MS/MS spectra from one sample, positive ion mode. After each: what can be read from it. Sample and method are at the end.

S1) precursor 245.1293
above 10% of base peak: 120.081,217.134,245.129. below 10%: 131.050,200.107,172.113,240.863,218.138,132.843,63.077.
The ion is C14H17N2O2+. RT 7.3 min.
Fragment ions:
  120.081 C8H10N+
  131.050 C9H7O+
  200.107 C13H14NO+
  217.134 C13H17N2O+
  245.129 precursor

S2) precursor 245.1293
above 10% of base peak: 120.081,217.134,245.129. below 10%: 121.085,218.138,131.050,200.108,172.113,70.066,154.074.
cyclo(L-Phe-D-Pro), O=C1NC(Cc2ccccc2)C(=O)N2CCCC12 or a close isomer (C14H16N2O2, [M+H]+). Class: Carboxylic acids and derivatives. RT 7.5 min.
Possible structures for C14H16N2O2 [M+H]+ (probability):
  0.96 cyclo(L-Phe-D-Pro), O=C1NC(Cc2ccccc2)C(=O)N2CCCC12
  0.04 something else
Fragment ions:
  120.081 C8H10N+
  131.050 C9H7O+
  217.134 C13H17N2O+
  245.129 precursor

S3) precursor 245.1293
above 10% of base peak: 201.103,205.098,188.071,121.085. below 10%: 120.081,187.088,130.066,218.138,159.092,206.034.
The ion is C14H17N2O2+. RT 7.7 min.
Fragment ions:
  120.081 C8H10N+
  130.066 C9H8N+
  159.092 C10H11N2+
  187.088 C11H11N2O+
  188.071 C11H10NO2+
  201.103 C12H13N2O+
  205.098 C11H13N2O2+

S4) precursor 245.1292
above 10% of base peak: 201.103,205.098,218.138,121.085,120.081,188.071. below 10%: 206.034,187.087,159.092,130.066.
The ion is C14H17N2O2+. RT 7.8 min.
Fragment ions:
  120.081 C8H10N+
  130.066 C9H8N+
  159.092 C10H11N2+
  187.087 C11H11N2O+
  188.071 C11H10NO2+
  201.103 C12H13N2O+
  205.098 C11H13N2O2+

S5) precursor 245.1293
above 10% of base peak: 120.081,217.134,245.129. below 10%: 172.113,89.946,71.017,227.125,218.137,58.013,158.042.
cyclo(L-Phe-D-Pro), O=C1NC(Cc2ccccc2)C(=O)N2CCCC12 or a close isomer (C14H16N2O2, [M+H]+). RT 7.9 min.
Possible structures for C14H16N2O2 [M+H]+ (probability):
  0.94 cyclo(L-Phe-D-Pro), O=C1NC(Cc2ccccc2)C(=O)N2CCCC12
  0.06 something else
Fragment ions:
  120.081 C8H10N+
  172.113 C12H14N+
  217.134 C13H17N2O+
  245.129 precursor

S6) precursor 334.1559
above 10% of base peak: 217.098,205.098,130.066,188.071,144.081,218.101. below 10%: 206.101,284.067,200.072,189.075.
C20H19N3O2, [M+H]+: O=C(O)C(Cc1c[nH]c2ccccc12)NCc1c[nH]c2ccccc12 or an isomer (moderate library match). RT 9.9 min.
Fragment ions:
  130.066 C9H8N+
  144.081 C10H10N+
  188.071 C11H10NO2+
  205.098 C11H13N2O2+
  217.098 C12H13N2O2+

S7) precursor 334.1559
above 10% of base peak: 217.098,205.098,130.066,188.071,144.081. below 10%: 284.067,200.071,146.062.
Level 3: C20H19N3O2 | [M+H]+ | O=C(O)C(Cc1c[nH]c2ccccc12)NCc1c[nH]c2ccccc12 or isomer. RT 9.9 min.
Fragment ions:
  130.066 C9H8N+
  144.081 C10H10N+
  188.071 C11H10NO2+
  205.098 C11H13N2O2+
  217.098 C12H13N2O2+

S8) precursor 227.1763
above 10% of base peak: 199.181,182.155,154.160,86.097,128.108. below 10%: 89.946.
Likely formula C12H22N2O2 ([M+H]+, ion C12H23N2O2+). Class: Carboxylic acids and derivatives. RT 9.9 min.
Possible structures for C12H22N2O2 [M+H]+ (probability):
  0.28 Cyclo(L-leucyl-leucyl), CC(C)CC1NC(=O)C(CC(C)C)NC1=O
  0.14 Cyclo-(Leu-Ile), CCC(C)C1N=C(O)C(CC(C)C)N=C1O
  0.07 cyclo(L-isoleucyl-isoleucyl), CCC(C)C1NC(=O)C(C(C)CC)NC1=O
  0.51 something else
Fragment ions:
  86.097 C5H12N+
  128.108 C7H14NO+
  154.160 C10H20N+
  182.155 C11H20NO+
  199.181 C11H23N2O+

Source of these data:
Source given for the study: Actinobacteria
Preparation in this study: Bacterial isolates cultured, extracted, and analysed by LC-MS on a Thermo Exactive mass spectrometer with Dionex UltiMate 3000 U-HPLC.
Project: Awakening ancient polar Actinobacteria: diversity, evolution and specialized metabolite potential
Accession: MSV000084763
